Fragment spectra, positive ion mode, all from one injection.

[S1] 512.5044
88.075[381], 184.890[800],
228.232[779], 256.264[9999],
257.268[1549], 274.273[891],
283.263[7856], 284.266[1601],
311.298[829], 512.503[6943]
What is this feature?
Composition C32H66NO3+; not identified further. Likely class: Fatty Acyls. Retention 9.1 min.

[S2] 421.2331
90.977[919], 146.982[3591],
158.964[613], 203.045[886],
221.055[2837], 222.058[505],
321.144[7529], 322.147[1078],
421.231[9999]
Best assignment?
C18H39NaO7P+; most likely C18H39O7P as [M+Na]+. No structure assigned. Likely class: Organic phosphoric acids and derivatives. Retention 6.8 min.
Possible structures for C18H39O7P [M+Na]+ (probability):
  Tri(butoxyethyl)phosphate, CCCCOCCOP(=O)(OCCOCCCC)OCCOCCCC: 0.17
  none of these: 0.83

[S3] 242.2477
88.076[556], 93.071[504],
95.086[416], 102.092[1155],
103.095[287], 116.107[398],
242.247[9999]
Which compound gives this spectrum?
C15H32NO+; most likely C15H31NO as [M+H]+. No structure assigned. Likely class: Fatty Acyls. Retention 7.3 min.
Possible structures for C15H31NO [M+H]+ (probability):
  N-methyltetradecanamide, CCCCCCCCCCCCCC(=O)NC: 0.09
  Pentadecanamide, CCCCCCCCCCCCCCC(N)=O: 0.06
  none of these: 0.85

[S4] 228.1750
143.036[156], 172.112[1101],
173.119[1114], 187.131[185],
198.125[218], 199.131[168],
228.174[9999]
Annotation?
Composition C16H22N+; not identified further. Retention 3.6 min.

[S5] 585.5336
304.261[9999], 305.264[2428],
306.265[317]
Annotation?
Composition C36H70N2NaO2+; not identified further. Retention 8.0 min.

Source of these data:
Source given for the study: Marine Sediment
Mass spectrometer: impact
Study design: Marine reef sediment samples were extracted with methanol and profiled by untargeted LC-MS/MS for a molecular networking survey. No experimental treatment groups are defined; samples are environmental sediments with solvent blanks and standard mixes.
Material: marine reef sediment
Method: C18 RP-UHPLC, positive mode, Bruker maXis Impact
Extract: 50% methanol
Data set: SEED Sediment Samples Dec 2018
Keywords: Marine Sediment, Reef, Soil
MassIVE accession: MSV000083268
